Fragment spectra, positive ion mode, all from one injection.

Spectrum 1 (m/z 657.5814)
95.086 17 C7H11+
131.085 20 C10H11+
133.101 16 C10H13+
145.101 19 C11H13+
159.117 20 C12H15+
173.132 17 C13H17+
201.163 33 C15H21+
215.179 26 C16H23+
295.242 19 C22H31+
313.252 100 C22H33O+
Assignment: Composition C43H77O4+; not identified further. Likely class: Glycerolipids. Estimated probability 1.00. Observed at 62.8 min.

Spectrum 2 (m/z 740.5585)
95.086 11 C7H11+
107.086 5 C8H11+
109.101 6 C8H13+
121.101 5 C9H13+
266.284 8 C18H36N+
280.300 5 C19H38N+
363.289 53 C23H39O3+
364.261 18 C18H39NO4P+
377.305 100 C24H41O3+
378.277 10 C19H41NO4P+
Assignment: Composition C42H79NO7P+; not identified further. Likely class: Glycerophospholipids. Estimated probability 0.99. Observed at 56.8 min.

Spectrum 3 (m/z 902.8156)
575.678 4
577.626 5 C40H81O+
601.690 6
603.597 100
604.213 5
605.507 9
629.520 4
843.701 12
867.890 3
885.725 31
Assignment: Composition C57H108NO6+; not identified further. Likely class: Glycerolipids. Estimated probability 0.92. Observed at 75.8 min.

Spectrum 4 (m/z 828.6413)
95.086 1
125.000 2
184.073 100 C5H15NO4P+
185.077 12
186.077 3
265.252 1
349.346 2
687.627 16 C45H83O4+
Assignment: Composition C47H91NO8P+; not identified further. Likely class: Glycerophospholipids. Estimated probability 0.98. Observed at 63.4 min.

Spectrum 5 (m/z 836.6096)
125.000 2
146.982 100 C2H5NaO4P+
184.073 84
265.252 2
293.283 2
467.253 4 C23H41NaO6P+
631.565 41
653.547 80
777.539 20 C43H79NaO8P+ loss of C3H9N
836.613 7 C46H88NNaO8P+ precursor
Assignment: C46H88NNaO8P+ fits the precursor and fragments; [M+Na]+ of C46H88NO8P. Structure not assigned. Observed at 58.2 min.

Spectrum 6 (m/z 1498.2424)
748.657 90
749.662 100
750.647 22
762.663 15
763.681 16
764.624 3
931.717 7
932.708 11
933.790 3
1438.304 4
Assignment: Not annotated. Observed at 59.8 min.

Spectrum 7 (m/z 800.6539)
184.072 52 C5H15NO4P+
313.370 21
543.572 19
544.513 33
548.554 21
572.612 19 C40H78N+
599.711 22
600.717 20
741.615 33 C44H86O6P+ loss of C2H5NO
782.771 100
Assignment: [M+H]+ of PC O-38:2, C46H90NO7P (rule-based lipid annotation). Sum composition; the individual chains are not resolved. Observed at 67.6 min.

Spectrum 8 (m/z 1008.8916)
95.086 100 C7H11+
97.101 35 C7H13+
109.101 69 C8H13+
121.101 65 C9H13+
123.117 38 C9H15+
135.117 55 C10H15+
681.581 37 C45H77O4+
685.611 38 C45H81O4+
709.611 98 C47H81O4+
711.628 47 C47H83O4+
Assignment: Lipid: TG 62:6 (C65H114O6, [M+NH4]+). Only the total of carbons and double bonds is known. Observed at 71.8 min.

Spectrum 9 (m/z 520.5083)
93.070 4
95.086 5 C7H11+
97.101 5 C7H13+
121.101 8 C9H13+
135.117 6 C10H15+
184.073 8
264.268 23 C18H34N+
280.263 36 C18H34NO+
502.498 100 C34H64NO+ loss of H2O
520.505 37 C34H66NO2+ precursor
Assignment: Composition C34H66NO2+; not identified further. Estimated probability 1.00. Observed at 49.3 min.

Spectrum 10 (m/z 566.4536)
104.107 100 C5H14NO+
125.000 4 C2H6O4P+
184.073 19 C5H15NO4P+
566.454 34 C30H65NO6P+ precursor
Assignment: Composition C30H65NO6P+; not identified further. Estimated probability 1.00. Observed at 40.8 min.

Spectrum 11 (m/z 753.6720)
361.310 19 C24H41O2+
362.335 24
364.292 33
390.340 18
392.309 100 C28H40O+•
393.327 96 C27H41N2+
655.679 76
695.546 34
735.665 58 C45H87N2O5+ loss of H2O
736.654 31
Assignment: Composition C45H89N2O6+; not identified further. Another ion of the same compound would help confirm this. Estimated probability 0.91. Observed at 66.5 min.

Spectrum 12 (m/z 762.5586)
95.086 4
121.101 3
135.117 4
184.073 100 C5H15NO4P+
185.077 7
247.242 5 C18H31+
265.252 14 C18H33O+
339.289 35 C21H39O3+
603.534 35 C39H71O4+
621.544 34 C39H73O5+
Assignment: Composition C41H81NO9P+; not identified further. Estimated probability 0.96. Observed at 43.5 min.

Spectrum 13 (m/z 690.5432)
184.072 100
350.365 28
365.377 15 C25H49O+
439.221 17
577.771 17
623.411 27
647.458 48
648.722 23
661.649 23
673.712 15
Assignment: Level 3: PC O-30:1 | C38H76NO7P | [M+H]+. Sum composition; the individual chains are not resolved. Observed at 53.2 min.

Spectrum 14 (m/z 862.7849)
535.566 4
563.492 100 C35H65NO4+•
564.355 3
575.577 13 C39H75O2+
577.482 6 C36H65O5+
589.627 4
591.545 13
603.529 38
844.731 2
845.795 15
Assignment: Composition C54H104NO6+; not identified further. Estimated probability 0.92. Observed at 70.1 min.

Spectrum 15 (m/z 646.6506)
95.086 1
252.269 12 C17H34N+
264.268 100 C18H34N+
266.284 3
278.284 27 C19H36N+
282.279 17 C18H36NO+
296.295 4 C19H38NO+
347.176 2
382.404 2
441.291 2
Assignment: Cer 18:1;O2/25:0, C43H85NO3, [M+H-H2O]+; ceramide by its class-specific fragments. Double-bond positions are not determined. Observed at 65.6 min.

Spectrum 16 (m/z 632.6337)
95.086 1
252.268 13 C17H34N+
264.268 100 C18H34N+
282.279 21 C18H36NO+
368.388 3
614.623 2
632.633 5 C42H82NO2+ precursor
Assignment: Composition C42H82NO2+; not identified further. Estimated probability 1.00. Observed at 61.1 min.

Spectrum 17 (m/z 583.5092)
93.070 21 C7H9+
95.086 37 C7H11+
97.065 19 C6H9O+
107.086 16 C8H11+
109.101 25 C8H13+
119.085 18 C9H11+
121.101 33 C9H13+
135.117 25 C10H15+
279.268 100 C19H35O+
583.507 39 C39H67O3+ precursor
Assignment: Ion formula probably C39H67O3+. Estimated probability 0.51. Observed at 45.9 min.

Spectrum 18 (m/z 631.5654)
95.086 66 C7H11+
97.101 41 C7H13+
109.101 48 C8H13+
121.101 40 C9H13+
123.117 23 C9H15+
135.117 38 C10H15+
149.132 21 C11H17+
265.252 22 C18H33O+
293.284 23 C20H37O+
631.566 100 C41H75O4+ precursor
Assignment: Composition C41H75O4+; not identified further. Estimated probability 0.99. Observed at 71.5 min.

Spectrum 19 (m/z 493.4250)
95.086 100 C7H11+
97.101 29 C7H13+
109.101 38 C8H13+
121.101 33 C9H13+
135.117 30 C10H15+
137.133 23 C10H17+
149.133 15 C11H17+
155.143 47 C10H19O+
265.252 19 C18H33O+
493.425 93 C31H57O4+ precursor
Assignment: Likely formula C31H58O5 ([M+H-H2O]+, ion C31H57O4+). Likely class: Glycerolipids. Estimated probability 0.95. Observed at 67.9 min.

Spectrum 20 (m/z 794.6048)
146.982 56 C2H5NaO4P+
184.073 100
264.268 25 C18H34N+
265.272 23
266.275 5
307.299 12 C21H39O+
589.555 19
611.538 18
735.529 94 C41H77NaO7P+ loss of C3H9N
794.603 24 C44H86NNaO7P+ precursor
Assignment: Composition C44H86NNaO7P+; not identified further. Estimated probability 0.96. Observed at 60.0 min.

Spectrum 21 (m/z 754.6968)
95.086 33 C7H11+
109.101 26 C8H13+
123.117 17 C9H15+
467.410 43 C29H55O4+
481.425 100 C30H57O4+
495.441 65 C31H59O4+
509.457 81 C32H61O4+
523.472 33 C33H63O4+
537.488 43 C34H65O4+
565.519 34 C36H69O4+
Assignment: Ion formula probably C46H92NO6+. Observed at 68.2 min.

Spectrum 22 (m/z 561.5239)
93.070 32 C7H9+
95.086 69 C7H11+
97.065 36 C6H9O+
97.101 32 C7H13+
107.086 26 C8H11+
109.101 37 C8H13+
121.101 48 C9H13+
135.117 32 C10H15+
149.132 16 C11H17+
279.268 100 C19H35O+
Assignment: Ion formula probably C37H69O3+. Estimated probability 0.87. Observed at 56.3 min.

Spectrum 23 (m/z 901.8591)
95.086 47 C7H11+
97.101 100 C7H13+
109.101 33 C8H13+
111.117 53 C8H15+
121.101 19 C9H13+
123.117 19 C9H15+
135.117 25 C10H15+
149.132 19 C11H17+
184.073 20 C9H12O4+•
257.247 63 C16H33O2+
Assignment: Ion formula probably C59H113O5+. Observed at 73.1 min.

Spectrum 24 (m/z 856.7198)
184.075 100 C12H10NO+
590.671 6
604.589 6
738.068 9
743.356 8
769.544 88
770.510 10
820.227 5
839.124 9
839.942 13
Assignment: [M+H]+ of PC O-42:2, C50H98NO7P (rule-based lipid annotation). Sum composition; the individual chains are not resolved. Observed at 49.4 min.

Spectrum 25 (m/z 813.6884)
184.073 100 C5H15NO4P+
391.303 6
474.481 12
475.553 12
557.671 7
606.760 11
628.724 9
753.651 10 C46H90O5P+ loss of CH4N2O
754.729 8
795.737 32
Assignment: Level 3: SM 42:2;O2 | C47H93N2O6P | [M+H]+. Only the total of carbons and double bonds is known. Observed at 66.6 min.

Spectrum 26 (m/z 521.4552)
95.086 96 C7H11+
97.101 35 C7H13+
109.101 68 C8H13+
111.117 18 C8H15+
121.101 38 C9H13+
123.117 32 C9H15+
135.117 36 C10H15+
137.132 16 C10H17+
183.174 20 C12H23O+
521.455 100 C33H61O4+ precursor
Assignment: Composition C33H61O4+; not identified further. Estimated probability 1.00. Observed at 68.0 min.

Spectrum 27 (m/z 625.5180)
91.054 40 C7H7+
93.070 30 C7H9+
95.086 63 C7H11+
105.070 32 C8H9+
109.101 35 C8H13+
119.085 39 C9H11+
121.101 39 C9H13+
135.117 32 C10H15+
339.289 100 C21H39O3+
625.520 30 C41H69O4+ precursor
Assignment: Composition C41H69O4+; not identified further. Estimated probability 0.98. Observed at 52.1 min.

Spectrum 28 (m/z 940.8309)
95.086 61 C7H11+
109.101 40 C8H13+
121.101 50 C9H13+
135.117 37 C10H15+
184.073 47
265.252 29 C18H33O+
591.533 39 C38H71O4+
603.534 54 C39H71O4+
627.535 32 C41H71O4+
641.549 100 C42H73O4+
Assignment: triacylglycerol; TG 57:5; C60H106O6; [M+NH4]+. Sum composition; the individual chains are not resolved. Observed at 70.7 min.

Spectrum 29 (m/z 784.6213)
125.000 2
146.981 3
184.073 100 C5H15NO4P+
339.289 31 C21H39O3+
348.361 3
367.320 10 C23H43O3+
390.276 5 C20H41NO4P+
395.352 30 C25H47O3+
421.367 9 C27H49O3+
446.338 5 C24H49NO4P+
Assignment: Lipid PE O-40:3 (C45H86NO7P, [M+H]+); chains and positions are not fixed. Estimated probability 0.95. Observed at 62.1 min.

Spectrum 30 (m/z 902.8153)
575.741 6
577.574 8
601.716 7
602.630 5
603.521 100 C38H69NO4+•
604.395 5
605.637 10
843.659 58
884.651 6
885.789 49 C57H105O6+ loss of NH3
Assignment: Composition C57H108NO6+; not identified further. Estimated probability 0.98. Observed at 78.1 min.

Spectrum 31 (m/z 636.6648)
97.101 2
111.117 2
268.299 100 C18H38N+
286.310 23 C18H40NO+
368.388 28 C24H50NO+
618.654 70 C42H84NO+ loss of H2O
636.665 9 C42H86NO2+ precursor
Assignment: Likely formula C42H85NO2 ([M+H]+, ion C42H86NO2+). Estimated probability 1.00. Observed at 66.3 min.
Ranked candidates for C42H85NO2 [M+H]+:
- N-[(2S,3R)-3-hydroxyoctadecan-2-yl]tetracosanamide, CCCCCCCCCCCCCCCCCCCCCCCC(=O)NC(C)C(O)CCCCCCCCCCCCCCC: 0.52
- N-(1-hydroxyoctadecan-2-yl)tetracosanamide, CCCCCCCCCCCCCCCCCCCCCCCC(=O)NC(CO)CCCCCCCCCCCCCCCC: 0.05
- something else: 0.43

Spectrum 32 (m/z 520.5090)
252.268 12 C17H34N+
256.264 2
264.268 100 C18H34N+
282.279 20 C18H36NO+
502.496 1
520.507 2 C34H66NO2+ precursor
Assignment: Composition C34H66NO2+; not identified further. Estimated probability 1.00. Observed at 48.0 min.

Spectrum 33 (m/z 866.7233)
93.070 5 C7H9+
95.086 11 C7H11+
109.101 9 C8H13+
121.101 7 C9H13+
131.086 5 C10H11+
135.117 6 C10H15+
146.982 6
184.073 100
207.998 5
521.455 35 C33H61O4+
Assignment: [M+NH4]+ of TG 52:7, C55H92O6 (rule-based lipid annotation). Only the total of carbons and double bonds is known. Observed at 67.6 min.

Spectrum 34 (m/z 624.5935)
267.277 9
268.266 4
283.202 6
285.352 5
339.381 35
340.351 28
341.282 30
492.470 5
606.581 100 C39H76NO3+ loss of H2O
607.787 7
Assignment: Composition C39H78NO4+; not identified further. Estimated probability 0.98. Observed at 62.6 min.

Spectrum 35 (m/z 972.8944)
589.566 28
591.588 10
603.635 29
617.697 25 C44H89+
631.768 14
645.735 21
659.757 25
673.676 100
687.701 22 C47H91O2+
955.952 46
Assignment: Composition C62H118NO6+; not identified further. Estimated probability 0.94. Observed at 72.3 min.

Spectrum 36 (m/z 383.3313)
95.086 5 C7H11+
109.101 5 C8H13+
149.096 4 C10H13O+
159.117 4 C12H15+
177.127 33 C12H17O+
191.143 4 C13H19O+
207.210 5 C15H27+
229.158 5 C16H21O+
365.320 12 C27H41+ loss of H2O
383.331 100 C27H43O+ precursor
Assignment: Composition C27H43O+; not identified further. Estimated probability 1.00. Observed at 45.8 min.

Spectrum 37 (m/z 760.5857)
183.992 99 C7H5O4P+•
504.305 3
522.350 3
575.516 100
619.568 12 C40H75O4+
662.503 4
699.516 16 C39H74NO7P+•
701.553 3
742.574 16 C42H81NO7P+ loss of H2O
743.452 2
Assignment: Likely formula C42H82NO8P ([M+H]+, ion C42H83NO8P+). Estimated probability 0.98. Observed at 45.6 min.

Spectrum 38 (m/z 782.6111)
95.086 6 C7H11+
146.982 34
184.073 100 C5H15NO4P+
294.316 7 C20H40N+
363.289 18 C23H39O3+
391.321 54 C25H43O3+
392.293 11
577.511 10
599.498 19
723.529 7 C42H76O7P+ loss of C3H9N
Assignment: Composition C45H85NO7P+; not identified further. Estimated probability 0.97. Observed at 61.7 min.

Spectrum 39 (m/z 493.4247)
95.086 100 C7H11+
97.101 27 C7H13+
109.101 40 C8H13+
121.101 33 C9H13+
135.117 30 C10H15+
137.132 20 C10H17+
149.132 17 C11H17+
155.143 47 C10H19O+
265.252 26 C18H33O+
493.425 99 C31H57O4+ precursor
Assignment: Composition C31H57O4+; not identified further. Estimated probability 0.98. Observed at 69.3 min.

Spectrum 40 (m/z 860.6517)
91.055 5 C7H7+
93.070 6 C7H9+
95.086 5 C7H11+
107.085 5 C8H11+
119.086 5 C9H11+
184.073 81 C5H15NO4P+
185.077 8
376.393 12 C26H50N+
387.289 100 C25H39O3+
474.370 22 C26H53NO4P+
Assignment: Composition C51H91NO7P+; not identified further. Estimated probability 0.93. Observed at 62.7 min.

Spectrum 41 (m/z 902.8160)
577.632 7 C40H81O+
601.550 9
602.552 4
603.574 100 C40H75O3+
605.658 7 C42H85O+
629.632 4
843.783 15 C55H103O5+ loss of C2H5NO
867.843 4
884.751 6
885.805 34
Assignment: Likely formula C57H104O6 ([M+NH4]+, ion C57H108NO6+). Estimated probability 1.00. Observed at 76.8 min.

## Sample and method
Sample origin: Homo sapiens
MS platform: LTQ Orbitrap Velos
Treatment: pandemic H1N1 influenza virus (Cal04)
Extract: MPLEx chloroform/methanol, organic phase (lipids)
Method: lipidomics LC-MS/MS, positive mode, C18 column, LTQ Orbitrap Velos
Strain: Calu-3
Material: cultured lung cells, lipid extract
Time: 12 h
Dataset: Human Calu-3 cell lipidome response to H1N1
Keywords: omics, lipidomics, H7N9
MassIVE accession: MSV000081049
